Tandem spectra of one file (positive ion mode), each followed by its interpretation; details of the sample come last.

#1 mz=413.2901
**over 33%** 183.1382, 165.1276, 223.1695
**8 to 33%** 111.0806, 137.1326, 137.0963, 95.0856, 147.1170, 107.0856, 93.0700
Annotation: Tentative composition C23H41O6+. Confidence 0.80. Elutes at 591 s.
Peak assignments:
m/z 93.0700 C7H9+
m/z 95.0856 C7H11+
m/z 107.0856 C8H11+
m/z 111.0806 C7H11O+
m/z 137.0963 C9H13O+
m/z 137.1326 C10H17+
m/z 147.1170 C11H15+
m/z 165.1276 C11H17O+
m/z 183.1382 C11H19O2+
m/z 223.1695 C14H23O2+

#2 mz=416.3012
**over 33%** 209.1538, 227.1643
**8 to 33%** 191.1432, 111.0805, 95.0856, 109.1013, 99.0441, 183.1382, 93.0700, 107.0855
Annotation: Ion C22H42NO6+, likely [M+NH4]+ of C22H38O6; structure open. Confidence 0.90. Elutes at 599 s.
Peak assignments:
m/z 93.0700 C7H9+
m/z 95.0856 C7H11+
m/z 99.0441 C5H7O2+
m/z 107.0855 C8H11+
m/z 109.1013 C8H13+
m/z 111.0805 C7H11O+
m/z 183.1382 C11H19O2+
m/z 191.1432 C13H19O+
m/z 209.1538 C13H21O2+
m/z 227.1643 C13H23O3+

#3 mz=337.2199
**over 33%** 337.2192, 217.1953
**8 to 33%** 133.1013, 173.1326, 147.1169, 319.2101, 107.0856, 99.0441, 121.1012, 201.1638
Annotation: Level 4: C20H33O2S+. Elutes at 603 s.
Peak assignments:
m/z 99.0441 C5H7O2+
m/z 107.0856 C8H11+
m/z 147.1169 C11H15+
m/z 173.1326 C13H17+
m/z 201.1638 C15H21+
m/z 217.1953 C16H25+
m/z 319.2101 C20H31OS+ (H2O lost)
m/z 337.2192 C20H33O2S+ precursor

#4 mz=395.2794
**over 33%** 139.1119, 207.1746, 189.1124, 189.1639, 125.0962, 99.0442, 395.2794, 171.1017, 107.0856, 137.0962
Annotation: Ion formula C23H39O5+; adduct and structure open. Confidence 0.97. Elutes at 610 s.
Peak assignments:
m/z 99.0442 C5H7O2+
m/z 107.0856 C8H11+
m/z 125.0962 C8H13O+
m/z 137.0962 C9H13O+
m/z 139.1119 C9H15O+
m/z 171.1017 C9H15O3+
m/z 189.1124 C9H17O4+
m/z 189.1639 C14H21+
m/z 207.1746 C14H23O+
m/z 395.2794 C23H39O5+ precursor

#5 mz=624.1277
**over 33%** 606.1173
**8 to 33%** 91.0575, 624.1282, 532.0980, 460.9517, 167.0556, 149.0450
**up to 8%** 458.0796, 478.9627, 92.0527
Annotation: Best formula C28H20F3N7O5S as [M+H]+; not identified further. Elutes at 611 s.
Peak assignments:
m/z 91.0575 C4H11S+
m/z 92.0527 C3H10NS+
m/z 606.1173 C28H19F3N7O4S+ (H2O lost)
m/z 624.1282 C28H21F3N7O5S+ precursor

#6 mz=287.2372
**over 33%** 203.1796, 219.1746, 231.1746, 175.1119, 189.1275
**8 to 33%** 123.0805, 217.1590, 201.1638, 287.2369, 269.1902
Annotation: Ion formula C20H31O+; adduct and structure open. Confidence 1.00. Elutes at 612 s.
Peak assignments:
m/z 175.1119 C12H15O+
m/z 189.1275 C13H17O+ (C7H14 lost)
m/z 201.1638 C15H21+ (C5H10O lost)
m/z 203.1796 C15H23+ (C5H8O lost)
m/z 217.1590 C15H21O+ (C5H10 lost)
m/z 219.1746 C15H23O+ (C5H8 lost)
m/z 231.1746 C16H23O+ (C4H8 lost)
m/z 287.2369 C20H31O+ precursor

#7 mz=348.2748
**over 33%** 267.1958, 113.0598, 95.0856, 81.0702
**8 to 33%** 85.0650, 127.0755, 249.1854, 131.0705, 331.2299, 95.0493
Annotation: Ion C18H38NO5+, likely [M+NH4]+ of C18H34O5; structure open. Confidence 0.93. Elutes at 629 s.
Peak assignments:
m/z 81.0702 C6H9+
m/z 85.0650 C5H9O+
m/z 95.0493 C6H7O+
m/z 95.0856 C7H11+
m/z 113.0598 C6H9O2+
m/z 127.0755 C7H11O2+
m/z 131.0705 C6H11O3+
m/z 249.1854 C16H25O2+ (C2H13NO3 lost)
m/z 267.1958 C16H27O3+ (C2H11NO2 lost)

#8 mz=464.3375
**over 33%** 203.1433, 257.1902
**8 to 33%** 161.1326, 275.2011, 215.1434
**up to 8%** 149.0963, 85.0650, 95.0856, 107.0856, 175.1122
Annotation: Ion formula C27H46NO5+; adduct and structure open. Confidence 0.96. Elutes at 634 s.
Peak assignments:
m/z 85.0650 C5H9O+
m/z 95.0856 C7H11+
m/z 107.0856 C8H11+
m/z 149.0963 C10H13O+
m/z 161.1326 C12H17+
m/z 175.1122 C12H15O+
m/z 203.1433 C14H19O+
m/z 215.1434 C15H19O+
m/z 257.1902 C18H25O+
m/z 275.2011 C18H27O2+

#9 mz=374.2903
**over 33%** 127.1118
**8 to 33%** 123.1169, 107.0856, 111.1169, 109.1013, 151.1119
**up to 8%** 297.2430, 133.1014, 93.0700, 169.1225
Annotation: Tentative composition C20H40NO5+. Confidence 0.70. Elutes at 640 s.
Peak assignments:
m/z 93.0700 C7H9+
m/z 107.0856 C8H11+
m/z 109.1013 C8H13+
m/z 111.1169 C8H15+
m/z 123.1169 C9H15+
m/z 127.1118 C8H15O+
m/z 151.1119 C10H15O+
m/z 169.1225 C10H17O2+
m/z 297.2430 C18H33O3+ (C2H7NO2 lost)

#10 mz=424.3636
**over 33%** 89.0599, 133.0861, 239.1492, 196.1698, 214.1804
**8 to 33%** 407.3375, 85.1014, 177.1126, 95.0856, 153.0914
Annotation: Ion formula C22H50NO6+; adduct and structure open. Likely class: Organooxygen compounds. Confidence 0.99. Elutes at 644 s.
Peak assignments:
m/z 85.1014 C6H13+
m/z 95.0856 C7H11+
m/z 153.0914 C9H13O2+
m/z 196.1698 C12H22NO+
m/z 214.1804 C12H24NO2+
m/z 239.1492 C10H23O6+
m/z 407.3375 C22H47O6+ (NH3 lost)

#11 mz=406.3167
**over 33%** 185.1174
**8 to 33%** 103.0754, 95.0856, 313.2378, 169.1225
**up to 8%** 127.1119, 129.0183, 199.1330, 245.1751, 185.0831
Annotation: Ion C21H44NO6+, likely [M+NH4]+ of C21H40O6; structure open. Likely class: Fatty Acyls. Confidence 0.95. Elutes at 655 s.
Peak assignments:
m/z 95.0856 C7H11+
m/z 103.0754 C5H11O2+
m/z 127.1119 C8H15O+
m/z 129.0183 C5H5O4+
m/z 169.1225 C10H17O2+
m/z 185.1174 C10H17O3+
m/z 199.1330 C11H19O3+
m/z 245.1751 C13H25O4+
m/z 313.2378 C18H33O4+ (C3H11NO2 lost)

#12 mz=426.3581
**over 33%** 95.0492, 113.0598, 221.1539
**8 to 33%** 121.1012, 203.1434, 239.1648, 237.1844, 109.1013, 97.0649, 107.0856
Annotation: Ion formula C25H48NO4+; adduct and structure open. Confidence 0.94. Elutes at 663 s.
Peak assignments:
m/z 95.0492 C6H7O+
m/z 97.0649 C6H9O+
m/z 107.0856 C8H11+
m/z 109.1013 C8H13+
m/z 113.0598 C6H9O2+
m/z 203.1434 C14H19O+
m/z 221.1539 C14H21O2+
m/z 237.1844 C15H25O2+
m/z 239.1648 C14H23O3+

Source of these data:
Source given for the study: environmental samples
Acquired on: Q Exactive
Preparation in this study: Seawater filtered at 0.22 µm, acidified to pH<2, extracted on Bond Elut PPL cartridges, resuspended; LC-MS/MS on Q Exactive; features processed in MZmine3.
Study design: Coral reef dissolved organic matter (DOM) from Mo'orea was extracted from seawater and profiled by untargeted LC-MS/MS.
Method: Q Exactive LC-MS/MS, PPL extract
Setting: coral reef, Mo'orea
Material: seawater DOM (PPL extract)
Project: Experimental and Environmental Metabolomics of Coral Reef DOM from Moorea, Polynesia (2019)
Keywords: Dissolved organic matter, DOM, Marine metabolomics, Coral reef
